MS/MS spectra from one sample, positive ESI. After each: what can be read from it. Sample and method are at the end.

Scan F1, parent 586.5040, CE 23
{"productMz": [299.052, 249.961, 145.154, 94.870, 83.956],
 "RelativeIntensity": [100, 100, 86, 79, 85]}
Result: Not annotated. It comes off at 24.7 min.

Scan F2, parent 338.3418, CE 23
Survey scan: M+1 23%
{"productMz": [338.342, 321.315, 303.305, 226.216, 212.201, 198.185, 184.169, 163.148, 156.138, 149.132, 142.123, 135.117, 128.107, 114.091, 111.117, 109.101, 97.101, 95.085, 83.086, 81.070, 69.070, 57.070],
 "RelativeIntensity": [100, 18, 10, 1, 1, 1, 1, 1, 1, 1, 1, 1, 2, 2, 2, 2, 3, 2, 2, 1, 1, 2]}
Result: Likely formula C22H43NO ([M+H]+, ion C22H44NO+). Class: Fatty Acyls. It comes off at 27.6 min.
Peaks:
57.070 C4H9+
69.070 C5H9+
81.070 C6H9+
83.086 C6H11+
95.085 C7H11+
97.101 C7H13+
109.101 C8H13+
111.117 C8H15+
114.091 C6H12NO+
128.107 C7H14NO+
135.117 C10H15+
142.123 C8H16NO+
149.132 C11H17+
156.138 C9H18NO+
163.148 C12H19+
184.169 C11H22NO+
198.185 C12H24NO+
212.201 C13H26NO+
226.216 C14H28NO+
303.305 C22H39+ loss of H2O + NH3
321.315 C22H41O+ loss of NH3
338.342 C22H44NO+ (precursor)

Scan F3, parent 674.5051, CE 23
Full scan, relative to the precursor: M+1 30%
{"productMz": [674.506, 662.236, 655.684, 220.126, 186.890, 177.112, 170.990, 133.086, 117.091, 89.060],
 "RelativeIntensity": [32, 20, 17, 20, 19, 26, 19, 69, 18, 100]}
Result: Likely formula C33H68O12 ([M+NH4]+, ion C33H72NO12+). Class: Organooxygen compounds. It comes off at 26.7 min.
Chance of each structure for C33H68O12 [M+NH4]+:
51% CCCCCCCCCCCOCCOCCOCCOCCOCCOCCOCCOCCOCCOCCOCCO
49% none of these
Peaks:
89.060 C4H9O2+
117.091 C6H13O2+
133.086 C6H13O3+
177.112 C8H17O4+
674.506 C33H72NO12+ (precursor)

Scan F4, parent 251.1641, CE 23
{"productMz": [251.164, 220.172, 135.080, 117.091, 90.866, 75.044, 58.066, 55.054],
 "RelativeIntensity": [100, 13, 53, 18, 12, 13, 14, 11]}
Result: Ion formula C15H23O3+; adduct and structure open. It comes off at 22.2 min.
Peaks:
55.054 C4H7+
75.044 C3H7O2+
117.091 C6H13O2+
135.080 C9H11O+
251.164 C15H23O3+ (precursor)

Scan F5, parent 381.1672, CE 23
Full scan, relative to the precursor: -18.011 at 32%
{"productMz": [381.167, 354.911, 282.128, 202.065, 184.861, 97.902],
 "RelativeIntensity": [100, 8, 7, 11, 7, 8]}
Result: Not annotated. It comes off at 23.5 min.

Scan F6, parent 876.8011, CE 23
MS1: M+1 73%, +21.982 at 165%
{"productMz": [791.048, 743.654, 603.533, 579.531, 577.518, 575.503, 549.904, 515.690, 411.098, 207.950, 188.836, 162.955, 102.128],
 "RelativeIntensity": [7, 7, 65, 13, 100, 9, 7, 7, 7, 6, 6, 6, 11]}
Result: Ion formula C55H106NO6+; adduct and structure open. Class: Glycerolipids. It comes off at 20.7 min.
Peaks:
575.503 C37H67O4+
577.518 C37H69O4+

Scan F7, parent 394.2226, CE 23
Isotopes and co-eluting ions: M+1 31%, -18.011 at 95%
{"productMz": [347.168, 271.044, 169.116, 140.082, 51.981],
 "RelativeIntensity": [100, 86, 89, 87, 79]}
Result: No annotation. It comes off at 23.0 min.

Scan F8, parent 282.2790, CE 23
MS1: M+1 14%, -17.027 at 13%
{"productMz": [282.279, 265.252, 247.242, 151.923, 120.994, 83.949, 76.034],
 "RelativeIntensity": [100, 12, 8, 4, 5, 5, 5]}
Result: Ion formula C18H36NO+; adduct and structure open. Possibly formed in the source. It comes off at 27.1 min.
Peaks:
247.242 C18H31+ loss of H2O + NH3
265.252 C18H33O+ loss of NH3
282.279 C18H36NO+ (precursor)

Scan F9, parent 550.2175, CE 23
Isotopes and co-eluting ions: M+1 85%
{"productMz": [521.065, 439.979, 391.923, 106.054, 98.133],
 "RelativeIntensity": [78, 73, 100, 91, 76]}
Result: Not annotated. It comes off at 24.3 min.

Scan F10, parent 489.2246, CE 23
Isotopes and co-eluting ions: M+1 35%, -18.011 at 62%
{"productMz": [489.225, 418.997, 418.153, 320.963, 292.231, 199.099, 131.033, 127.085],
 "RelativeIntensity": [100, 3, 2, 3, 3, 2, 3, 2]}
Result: Unknown. It comes off at 26.8 min.

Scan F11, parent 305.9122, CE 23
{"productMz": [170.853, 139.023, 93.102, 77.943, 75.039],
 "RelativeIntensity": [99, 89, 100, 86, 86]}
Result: No annotation. It comes off at 25.1 min.

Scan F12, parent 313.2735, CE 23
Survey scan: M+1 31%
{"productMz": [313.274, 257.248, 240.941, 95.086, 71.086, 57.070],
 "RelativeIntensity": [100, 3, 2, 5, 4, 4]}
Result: Ion formula C19H37O3+; adduct and structure open. It comes off at 27.0 min.
Peaks:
57.070 C4H9+
71.086 C5H11+
95.086 C7H11+
257.248 C16H33O2+ loss of C3H4O
313.274 C19H37O3+ (precursor)

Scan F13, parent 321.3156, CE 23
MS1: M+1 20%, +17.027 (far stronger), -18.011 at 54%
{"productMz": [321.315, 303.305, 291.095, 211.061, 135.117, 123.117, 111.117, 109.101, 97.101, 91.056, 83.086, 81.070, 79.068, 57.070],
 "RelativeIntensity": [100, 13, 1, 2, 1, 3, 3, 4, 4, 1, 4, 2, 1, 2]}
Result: Ion formula C22H41O+; adduct and structure open. It comes off at 27.5 min.
Peaks:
57.070 C4H9+
81.070 C6H9+
83.086 C6H11+
97.101 C7H13+
109.101 C8H13+
111.117 C8H15+
123.117 C9H15+
135.117 C10H15+
303.305 C22H39+ loss of H2O
321.315 C22H41O+ (precursor)

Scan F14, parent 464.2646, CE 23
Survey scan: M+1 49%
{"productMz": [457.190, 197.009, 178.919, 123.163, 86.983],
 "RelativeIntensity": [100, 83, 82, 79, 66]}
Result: No confident match or formula. It comes off at 22.4 min.

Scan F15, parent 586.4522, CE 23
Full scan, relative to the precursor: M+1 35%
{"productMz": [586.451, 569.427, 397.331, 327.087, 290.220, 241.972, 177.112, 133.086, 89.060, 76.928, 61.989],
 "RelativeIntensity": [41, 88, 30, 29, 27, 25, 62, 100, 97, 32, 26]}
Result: Likely formula C29H60O10 ([M+NH4]+, ion C29H64NO10+). Class: Organooxygen compounds. It comes off at 26.6 min.
Chance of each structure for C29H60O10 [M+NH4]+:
45% CCCCCCCCCCCOCCOCCOCCOCCOCCOCCOCCOCCOCCO
55% none of these
Peaks:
89.060 C4H9O2+
133.086 C6H13O3+
177.112 C8H17O4+
569.427 C29H61O10+ loss of NH3
586.451 C29H64NO10+ (precursor)

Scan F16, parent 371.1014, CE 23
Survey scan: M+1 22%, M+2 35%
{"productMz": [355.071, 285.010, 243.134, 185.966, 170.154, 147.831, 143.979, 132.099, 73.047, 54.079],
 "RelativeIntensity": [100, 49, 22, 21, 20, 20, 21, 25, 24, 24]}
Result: No confident match or formula. It comes off at 27.3 min.

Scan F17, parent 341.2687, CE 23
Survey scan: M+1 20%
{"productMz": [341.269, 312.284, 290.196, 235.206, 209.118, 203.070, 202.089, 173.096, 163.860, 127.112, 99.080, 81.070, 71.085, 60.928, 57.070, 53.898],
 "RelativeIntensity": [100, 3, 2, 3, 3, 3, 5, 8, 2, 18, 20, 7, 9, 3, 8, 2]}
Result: Ion formula C20H37O4+; adduct and structure open. It comes off at 27.7 min.
Peaks:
57.070 C4H9+
71.085 C5H11+
81.070 C6H9+
99.080 C6H11O+
127.112 C8H15O+
173.096 C12H13O+
235.206 C16H27O+
341.269 C20H37O4+ (precursor)

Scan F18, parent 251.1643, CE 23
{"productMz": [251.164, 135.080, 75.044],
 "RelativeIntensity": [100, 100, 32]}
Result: Ion formula C15H23O3+; adduct and structure open. It comes off at 22.6 min.
Peaks:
75.044 C3H7O2+
135.080 C9H11O+
251.164 C15H23O3+ (precursor)

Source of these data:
Sample origin: Homo sapiens
Mass spectrometer: Thermo Orbitrap Exploris 240
Sample: time: 48 hours post infection; material: cultured fibroblast cells; strain: HFF-hTERT fibroblasts; treatment: mock infection; sample source: Primary human fibroblast cells (HFF)
Study: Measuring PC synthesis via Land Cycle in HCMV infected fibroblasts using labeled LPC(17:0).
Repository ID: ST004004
